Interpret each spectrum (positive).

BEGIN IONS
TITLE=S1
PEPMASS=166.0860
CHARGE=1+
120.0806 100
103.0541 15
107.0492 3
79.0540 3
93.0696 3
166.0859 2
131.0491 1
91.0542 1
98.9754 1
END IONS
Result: [M+H]+, C9H11NO2, NC(Cc1ccccc1)C(=O)O, Phenylalanine [level 2]. RT = 840 s Collision energy 50.
Annotated peaks: 79.0540 C6H7+; 91.0542 C7H7+; 93.0696 C7H9+; 103.0541 C8H7+; 107.0492 C7H7O+; 120.0806 C8H10N+; 131.0491 C9H7O+; 166.0859 C9H12NO2+ (precursor)

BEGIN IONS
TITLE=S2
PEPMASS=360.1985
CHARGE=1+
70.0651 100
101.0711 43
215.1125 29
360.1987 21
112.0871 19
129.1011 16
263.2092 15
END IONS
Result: Ion C13H26N7O5+, likely [M+H]+ of C13H25N7O5; structure open. (p = 0.91). RT = 840 s Collision energy 50.
Annotated peaks: 70.0651 C4H8N+; 101.0711 C4H9N2O+; 112.0871 C5H10N3+; 360.1987 C13H26N7O5+ (precursor)

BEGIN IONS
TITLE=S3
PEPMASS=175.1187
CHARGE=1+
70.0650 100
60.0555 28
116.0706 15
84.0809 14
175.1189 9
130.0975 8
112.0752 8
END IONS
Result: Composition C6H15N4O2+; not identified further. May be an in-source fragment. (p = 1.00). RT = 840 s Collision energy 50.
Annotated peaks: 70.0650 C4H8N+; 84.0809 C5H10N+; 116.0706 C5H10NO2+; 130.0975 C5H12N3O+; 175.1189 C6H15N4O2+ (precursor)

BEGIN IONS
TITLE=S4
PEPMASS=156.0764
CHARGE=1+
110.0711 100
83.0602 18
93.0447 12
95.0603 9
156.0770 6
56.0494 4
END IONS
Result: C6H9N3O2, seen as [M+H]+. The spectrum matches histidine, NC(Cc1cnc[nH]1)C(=O)O (MSI level 2). RT = 840 s Collision energy 50.
Annotated peaks: 56.0494 C3H6N+; 83.0602 C4H7N2+ (*Cc1cnc[nH]1); 93.0447 C5H5N2+; 95.0603 C5H7N2+; 110.0711 C5H8N3+ histidine immonium; 156.0770 C6H10N3O2+ (precursor)

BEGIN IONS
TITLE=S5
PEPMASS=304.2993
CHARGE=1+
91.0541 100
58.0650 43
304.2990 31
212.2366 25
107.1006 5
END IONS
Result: [M]+ of C21H38N: Benzododecinium, CCCCCCCCCCCC[N+](C)(C)Cc1ccccc1, or an isomer much like it. (p = 0.97). RT = 840 s Collision energy 50.
Structure candidates for C21H38N [M]+, most likely first: Benzododecinium, CCCCCCCCCCCC[N+](C)(C)Cc1ccccc1 (0.97); something else (0.03)
Annotated peaks: 58.0650 C3H8N+; 91.0541 C7H7+; 212.2366 C14H30N+; 304.2990 C21H38N+ (precursor)

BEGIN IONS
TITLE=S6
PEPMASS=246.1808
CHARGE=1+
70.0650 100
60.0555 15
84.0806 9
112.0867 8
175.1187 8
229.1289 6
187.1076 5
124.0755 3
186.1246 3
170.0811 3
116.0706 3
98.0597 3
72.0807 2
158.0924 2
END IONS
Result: Composition C11H24N3O3+; not identified further. (p = 0.98). RT = 840 s Collision energy 50.
Annotated peaks: 70.0650 C4H8N+; 84.0806 C5H10N+; 112.0867 C5H10N3+; 187.1076 C8H15N2O3+

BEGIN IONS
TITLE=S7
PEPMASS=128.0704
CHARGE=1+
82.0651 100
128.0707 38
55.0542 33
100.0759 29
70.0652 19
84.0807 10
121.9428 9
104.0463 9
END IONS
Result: Composition C6H10NO2+; not identified further. (p = 1.00). RT = 840 s Collision energy 50.
Annotated peaks: 55.0542 C4H7+; 70.0652 C4H8N+; 82.0651 C5H8N+; 84.0807 C5H10N+; 100.0759 C5H10NO+; 128.0707 C6H10NO2+ (precursor)

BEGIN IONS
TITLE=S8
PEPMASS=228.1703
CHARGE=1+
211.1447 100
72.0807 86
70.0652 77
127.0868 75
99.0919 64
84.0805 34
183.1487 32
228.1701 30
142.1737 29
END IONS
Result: Composition C11H22N3O2+; not identified further. (p = 0.97). RT = 840 s Collision energy 50.
Annotated peaks: 70.0652 C4H8N+; 72.0807 C4H10N+; 84.0805 C5H10N+; 99.0919 C5H11N2+; 127.0868 C6H11N2O+; 183.1487 C10H19N2O+; 211.1447 C11H19N2O2+; 228.1701 C11H22N3O2+ (precursor)

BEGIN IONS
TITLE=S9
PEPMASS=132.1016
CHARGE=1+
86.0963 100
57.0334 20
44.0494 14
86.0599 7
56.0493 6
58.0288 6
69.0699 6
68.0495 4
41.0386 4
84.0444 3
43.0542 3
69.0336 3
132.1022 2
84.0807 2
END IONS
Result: [M+H]+ of C6H13NO2. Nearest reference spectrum Leucine, C(N)(CC(C)C)C(=O)O; the fit is partial, so an isomer is as likely. Could also be Norleucine (CCCCC(N)C(=O)O). RT = 841 s Collision energy 50.
Annotated peaks: 41.0386 C3H5+; 43.0542 C3H7+; 44.0494 C2H6N+; 69.0699 C5H9+; 86.0963 C5H12N+; 132.1022 C6H14NO2+ (precursor)

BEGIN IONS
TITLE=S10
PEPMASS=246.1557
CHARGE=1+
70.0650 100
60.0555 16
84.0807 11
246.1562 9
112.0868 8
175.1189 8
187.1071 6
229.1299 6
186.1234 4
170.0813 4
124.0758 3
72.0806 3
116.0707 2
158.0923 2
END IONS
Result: Level 3: related to the [M+H]+ ion of 2-(2-amino-5-carbamimidamidopentanamido)-3-methylpentanoic acid, CCC(C)C(NC(=O)C(N)CCCN=C(N)N)C(=O)O, with -C3H6 (-42.0470 Da). 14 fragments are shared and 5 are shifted. Formula C9H19N5O3, [M+H]+. The link is tentative. RT = 841 s Collision energy 50.
Annotated peaks: 70.0650 C4H8N+; 72.0806 C4H10N+; 84.0807 C5H10N+; 112.0868 C5H10N3+; 116.0707 C5H10NO2+; 158.0923 C6H12N3O2+; 175.1189 C6H15N4O2+; 186.1234 C8H16N3O2+; 187.1071 C8H15N2O3+; 229.1299 C9H17N4O3+; 246.1562 C9H20N5O3+ (precursor)

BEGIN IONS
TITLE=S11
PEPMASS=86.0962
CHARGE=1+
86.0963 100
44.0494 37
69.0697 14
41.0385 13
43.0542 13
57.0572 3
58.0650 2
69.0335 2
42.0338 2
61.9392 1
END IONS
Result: Composition C5H12N+; not identified further. May be an in-source fragment. (p = 1.00). RT = 841 s Collision energy 50.
Annotated peaks: 41.0385 C3H5+; 42.0338 C2H4N+; 43.0542 C3H7+; 44.0494 C2H6N+; 58.0650 C3H8N+; 69.0697 C5H9+; 86.0963 C5H12N+ (precursor)

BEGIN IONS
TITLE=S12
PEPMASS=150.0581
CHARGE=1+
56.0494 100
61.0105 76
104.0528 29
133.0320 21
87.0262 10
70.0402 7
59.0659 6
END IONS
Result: C5H11NO2S, seen as [M+H]+. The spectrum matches Methionine, CSCCC(N)C(=O)O (MSI level 2). RT = 841 s Collision energy 50.
Annotated peaks: 56.0494 C3H6N+; 61.0105 C2H5S+; 87.0262 C4H7S+; 104.0528 C4H10NS+; 133.0320 C5H9O2S+

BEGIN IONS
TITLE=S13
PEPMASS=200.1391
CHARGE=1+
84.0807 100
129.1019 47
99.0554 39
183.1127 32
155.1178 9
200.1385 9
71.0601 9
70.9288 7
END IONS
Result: Composition C9H18N3O2+; not identified further. (p = 0.99). RT = 841 s Collision energy 50.
Annotated peaks: 71.0601 C3H7N2+; 84.0807 C5H10N+; 99.0554 C4H7N2O+; 129.1019 C6H13N2O+; 155.1178 C8H15N2O+; 183.1127 C9H15N2O2+; 200.1385 C9H18N3O2+ (precursor)

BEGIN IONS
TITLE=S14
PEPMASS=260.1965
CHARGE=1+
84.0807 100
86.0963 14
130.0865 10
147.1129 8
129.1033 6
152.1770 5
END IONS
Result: C12H25N3O3, seen as [M+H]+. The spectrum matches H-Lys-Leu-OH, CC(C)CC(NC(=O)C(N)CCCCN)C(=O)O (MSI level 2). The isomer Lysyl-Isoleucine (CCC(C)C(NC(=O)C(N)CCCCN)C(=O)O) fits about as well. RT = 841 s Collision energy 50.
Annotated peaks: 84.0807 C5H10N+; 86.0963 C5H12N+; 130.0865 C6H12NO2+; 147.1129 C6H15N2O2+

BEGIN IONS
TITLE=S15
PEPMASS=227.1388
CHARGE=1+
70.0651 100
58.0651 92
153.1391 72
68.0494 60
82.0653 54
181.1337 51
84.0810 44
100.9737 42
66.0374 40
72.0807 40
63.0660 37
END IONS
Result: Ion C11H19N2O3+, likely [M+H]+ of C11H18N2O3; structure open. (p = 0.94). RT = 841 s Collision energy 50.
Structure candidates for C11H18N2O3 [M+H]+, most likely first: cyclo(L-Leu-L-4-Hyp), CC(C)CC1NC(=O)C2CC(O)CN2C1=O (0.12); CC(C)CC1NC(=O)C2C(O)CCN2C1=O (0.10); CCC(C)C1NC(=O)C2C(O)CCN2C1=O (0.07); CCC(C)C1NC(=O)C2CCC(O)N2C1=O (0.04); Staphyloamide A, CCC(C)C1NC(=O)C2(O)CCCN2C1=O (0.04); something else (0.63)
Annotated peaks: 58.0651 C3H8N+; 68.0494 C4H6N+; 70.0651 C4H8N+; 72.0807 C4H10N+; 82.0653 C5H8N+; 84.0810 C5H10N+; 153.1391 C9H17N2+; 181.1337 C10H17N2O+

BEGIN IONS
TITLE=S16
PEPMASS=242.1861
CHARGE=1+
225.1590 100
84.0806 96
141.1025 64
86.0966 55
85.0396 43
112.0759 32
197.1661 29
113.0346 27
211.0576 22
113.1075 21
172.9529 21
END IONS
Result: Ion C12H24N3O2+, likely [M+H]+ of C12H23N3O2; structure open. (p = 0.71). RT = 842 s Collision energy 50.
Structure candidates for C12H23N3O2 [M+H]+, most likely first: 3-(4-aminobutyl)-6-(2-methylpropyl)piperazine-2,5-dione, CC(C)CC1NC(=O)C(CCCCN)NC1=O (0.29); 3-(4-aminobutyl)-6-[(2S)-butan-2-yl]piperazine-2,5-dione, CCC(C)C1NC(=O)C(CCCCN)NC1=O (in silico) (0.10); something else (0.61)
Annotated peaks: 84.0806 C5H10N+; 85.0396 C3H5N2O+; 86.0966 C5H12N+; 112.0759 C6H10NO+; 113.0346 C4H5N2O2+; 113.1075 C6H13N2+; 141.1025 C7H13N2O+; 225.1590 C12H21N2O2+

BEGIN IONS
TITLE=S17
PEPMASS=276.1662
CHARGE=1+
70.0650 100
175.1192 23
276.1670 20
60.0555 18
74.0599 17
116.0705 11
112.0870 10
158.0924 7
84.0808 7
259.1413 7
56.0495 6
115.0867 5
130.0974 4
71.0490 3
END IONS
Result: Level 3: related to the [M+H]+ ion of Valylarginine, CC(C)C(N)C(=O)NC(CCCN=C(N)N)C(=O)O, with +O -CH2 (+1.9793 Da). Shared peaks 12, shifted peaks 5. That gives C10H21N5O4 ([M+H]+). Treat the relationship as a lead only. RT = 842 s Collision energy 50.
Annotated peaks: 70.0650 C4H8N+; 74.0599 C3H8NO+; 84.0808 C5H10N+; 112.0870 C5H10N3+; 115.0867 C5H11N2O+; 116.0705 C5H10NO2+; 130.0974 C5H12N3O+; 158.0924 C6H12N3O2+; 175.1192 C6H15N4O2+; 276.1670 C10H22N5O4+ (precursor)

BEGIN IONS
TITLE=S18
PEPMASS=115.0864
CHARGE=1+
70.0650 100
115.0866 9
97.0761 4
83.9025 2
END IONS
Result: Composition C5H11N2O+; not identified further. (p = 1.00). RT = 842 s Collision energy 50.
Structure candidates, most likely first: 3-aminopiperidin-2-one, NC1CCCNC1=O as [M+H]+ (0.14); Ornithine, NCCCC(N)C(=O)O as [M+H-H2O]+ (0.14); prolinamide, NC(=O)C1CCCN1 as [M+H]+ (0.07); something else (0.65)
Annotated peaks: 70.0650 C4H8N+; 115.0866 C5H11N2O+ (precursor)

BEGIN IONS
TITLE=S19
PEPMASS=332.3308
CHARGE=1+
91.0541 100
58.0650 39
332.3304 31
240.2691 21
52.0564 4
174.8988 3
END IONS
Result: [M]+ of C23H42N: Benzyl-dimethyl-tetradecylammonium, CCCCCCCCCCCCCC[N+](C)(C)Cc1ccccc1, or an isomer much like it. Class: Benzene and substituted derivatives. (p = 0.96). RT = 843 s Collision energy 50.
Structure candidates for C23H42N [M]+, most likely first: Benzyl-dimethyl-tetradecylammonium, CCCCCCCCCCCCCC[N+](C)(C)Cc1ccccc1 (0.96); something else (0.04)
Annotated peaks: 58.0650 C3H8N+; 91.0541 C7H7+; 240.2691 C16H34N+; 332.3304 C23H42N+ (precursor)

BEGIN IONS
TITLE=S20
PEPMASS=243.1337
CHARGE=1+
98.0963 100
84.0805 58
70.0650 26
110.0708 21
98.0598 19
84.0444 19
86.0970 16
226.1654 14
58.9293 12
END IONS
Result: Composition C11H19N2O4+; not identified further. (p = 0.99). RT = 843 s Collision energy 50.
Annotated peaks: 70.0650 C4H8N+; 84.0444 C4H6NO+; 84.0805 C5H10N+; 86.0970 C5H12N+; 98.0598 C5H8NO+; 98.0963 C6H12N+

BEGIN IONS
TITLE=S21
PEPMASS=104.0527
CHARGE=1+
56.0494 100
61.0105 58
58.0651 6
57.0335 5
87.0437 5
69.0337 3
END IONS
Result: Composition C4H10NS+; not identified further. May be an in-source fragment. (p = 1.00). RT = 843 s Collision energy 50.
Annotated peaks: 56.0494 C3H6N+; 58.0651 C3H8N+; 61.0105 C2H5S+

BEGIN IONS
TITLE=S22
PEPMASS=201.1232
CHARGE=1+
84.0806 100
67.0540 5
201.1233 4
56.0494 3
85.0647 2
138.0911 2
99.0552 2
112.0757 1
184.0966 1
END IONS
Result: Composition C9H17N2O3+; not identified further. (p = 0.99). RT = 843 s Collision energy 50.
Annotated peaks: 67.0540 C5H7+; 84.0806 C5H10N+; 201.1233 C9H17N2O3+ (precursor)

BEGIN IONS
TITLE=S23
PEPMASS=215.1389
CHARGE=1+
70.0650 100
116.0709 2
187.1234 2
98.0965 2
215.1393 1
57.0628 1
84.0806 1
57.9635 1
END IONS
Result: Ion C10H19N2O3+, likely [M+H]+ of C10H18N2O3; structure open. (p = 0.95). RT = 843 s Collision energy 50.
Structure candidates for C10H18N2O3 [M+H]+, most likely first: H-Pro-Val-OH, CC(C)C(NC(=O)C1CCCN1)C(=O)O (0.16); something else (0.84)
Annotated peaks: 70.0650 C4H8N+; 215.1393 C10H19N2O3+ (precursor)

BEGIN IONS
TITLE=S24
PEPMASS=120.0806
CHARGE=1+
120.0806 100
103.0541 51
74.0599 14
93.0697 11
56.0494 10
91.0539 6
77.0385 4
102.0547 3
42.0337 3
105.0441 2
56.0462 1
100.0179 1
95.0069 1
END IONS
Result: Composition C8H10N+; not identified further. May be an in-source fragment. (p = 1.00). RT = 843 s Collision energy 50.
Annotated peaks: 42.0337 C2H4N+; 56.0494 C3H6N+; 77.0385 C6H5+; 91.0539 C7H7+; 93.0697 C7H9+; 103.0541 C8H7+; 120.0806 C8H10N+ (precursor)

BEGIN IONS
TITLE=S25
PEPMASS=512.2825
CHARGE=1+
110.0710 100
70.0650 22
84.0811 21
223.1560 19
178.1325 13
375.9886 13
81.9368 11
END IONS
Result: Ion C22H38N7O7+, likely [M+H]+ of C22H37N7O7; structure open. (p = 0.94). RT = 844 s Collision energy 50.
Structure candidates for C22H37N7O7 [M+H]+, most likely first: CCC(C)C(NC(=O)C(N)Cc1cnc[nH]1)C(=O)NC(CCCCN)C(=O)NC(CC(=O)O)C(=O)O (in silico) (0.06); CC(C)CC(NC(=O)C(N)Cc1cnc[nH]1)C(=O)NC(CCCCN)C(=O)NC(CC(=O)O)C(=O)O (in silico) (0.04); something else (0.90)
Annotated peaks: 70.0650 C4H8N+; 84.0811 C5H10N+; 110.0710 C5H8N3+

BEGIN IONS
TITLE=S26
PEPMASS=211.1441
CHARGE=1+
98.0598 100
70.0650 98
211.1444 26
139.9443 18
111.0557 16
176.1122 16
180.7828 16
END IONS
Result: Composition C11H19N2O2+; not identified further. (p = 1.00). RT = 844 s Collision energy 50.
Annotated peaks: 70.0650 C4H8N+; 98.0598 C5H8NO+; 111.0557 C5H7N2O+; 211.1444 C11H19N2O2+ (precursor)

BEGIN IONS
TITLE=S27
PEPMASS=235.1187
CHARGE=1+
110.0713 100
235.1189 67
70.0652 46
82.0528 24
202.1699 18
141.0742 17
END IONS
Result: Best structure, with high confidence: Cyclo(his-pro), O=C1C(Cc2cnc[nH]2)N=C(O)C2CCCN12 (C11H14N4O2, [M+H]+). (p = 0.96). RT = 844 s Collision energy 50.
Structure candidates for C11H14N4O2 [M+H]+, most likely first: Cyclo(his-pro), O=C1C(Cc2cnc[nH]2)N=C(O)C2CCCN12 (0.96); something else (0.04)
Annotated peaks: 70.0652 C4H8N+ pyrrolinium (proline/pyrrolidine immonium); 110.0713 C5H8N3+ histidine immonium; 235.1189 C11H15N4O2+ (precursor)

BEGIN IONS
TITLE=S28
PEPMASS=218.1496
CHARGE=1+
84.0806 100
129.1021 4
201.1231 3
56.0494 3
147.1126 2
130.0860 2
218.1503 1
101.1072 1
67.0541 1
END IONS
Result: Composition C9H20N3O3+; not identified further. (p = 1.00). RT = 844 s Collision energy 50.
Annotated peaks: 84.0806 C5H10N+; 218.1503 C9H20N3O3+ (precursor)

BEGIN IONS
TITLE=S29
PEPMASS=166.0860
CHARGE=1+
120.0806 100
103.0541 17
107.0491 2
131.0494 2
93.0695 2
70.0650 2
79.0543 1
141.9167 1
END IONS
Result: [M+H]+, C9H11NO2, NC(Cc1ccccc1)C(=O)O, Phenylalanine [level 2] Regioisomers cannot be ruled out by MS2. RT = 844 s Collision energy 50.
Annotated peaks: 79.0543 C6H7+; 93.0695 C7H9+; 103.0541 C8H7+; 107.0491 C7H7O+; 120.0806 C8H10N+; 131.0494 C9H7O+

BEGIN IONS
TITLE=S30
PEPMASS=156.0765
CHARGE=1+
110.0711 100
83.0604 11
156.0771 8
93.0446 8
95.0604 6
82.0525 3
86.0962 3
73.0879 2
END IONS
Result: [M+H]+ of histidine (C6H9N3O2); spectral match. NC(Cc1cnc[nH]1)C(=O)O Regioisomers cannot be ruled out by MS2. RT = 844 s Collision energy 50.
Annotated peaks: 83.0604 C4H7N2+ (*Cc1cnc[nH]1); 93.0446 C5H5N2+; 95.0604 C5H7N2+; 110.0711 C5H8N3+ histidine immonium; 156.0771 C6H10N3O2+ (precursor)

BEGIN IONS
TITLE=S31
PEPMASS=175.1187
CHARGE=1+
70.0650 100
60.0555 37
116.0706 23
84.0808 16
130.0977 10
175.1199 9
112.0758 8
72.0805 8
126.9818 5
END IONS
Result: Neutral formula C6H14N4O2 ([M+H]+); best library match Arginine, SMILES N=C(N)NCCCC(N)C(=O)O. A positional isomer or stereoisomer could give the same spectrum. RT = 844 s Collision energy 50.
Annotated peaks: 70.0650 C4H8N+; 72.0805 C4H10N+; 116.0706 C5H10NO2+ (*CCCC(N)C(=O)O); 130.0977 C5H12N3O+; 175.1199 C6H15N4O2+ (precursor)

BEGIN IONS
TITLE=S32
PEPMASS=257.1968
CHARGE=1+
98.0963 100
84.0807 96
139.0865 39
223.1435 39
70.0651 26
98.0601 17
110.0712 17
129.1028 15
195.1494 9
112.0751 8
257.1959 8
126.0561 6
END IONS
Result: Composition C12H25N4O2+; not identified further. (p = 0.93). RT = 845 s Collision energy 50.
Annotated peaks: 70.0651 C4H8N+; 84.0807 C5H10N+; 98.0601 C5H8NO+; 98.0963 C6H12N+; 110.0712 C5H8N3+; 112.0751 C6H10NO+; 129.1028 C6H13N2O+; 139.0865 C7H11N2O+; 195.1494 C11H19N2O+; 257.1959 C12H25N4O2+ (precursor)

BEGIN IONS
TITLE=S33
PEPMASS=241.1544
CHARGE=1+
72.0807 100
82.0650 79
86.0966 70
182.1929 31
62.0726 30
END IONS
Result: Composition C12H21N2O3+; not identified further. (p = 0.96). RT = 845 s Collision energy 50.
Structure candidates for C12H20N2O3 [M+H]+, most likely first: 3-butan-2-yl-1-(oxolan-3-yl)piperazine-2,5-dione, CCC(C)C1NC(=O)CN(C2CCOC2)C1=O (0.15); something else (0.85)
Annotated peaks: 72.0807 C4H10N+; 82.0650 C5H8N+; 86.0966 C5H12N+

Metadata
Source: Escherichia coli
Mass spectrometer: Thermo Orbitrap Exploris 240
Sample metadata: time: 4 h; material: culture supernatant; dose: 4x MIC; strain: clinical isolate
Dataset: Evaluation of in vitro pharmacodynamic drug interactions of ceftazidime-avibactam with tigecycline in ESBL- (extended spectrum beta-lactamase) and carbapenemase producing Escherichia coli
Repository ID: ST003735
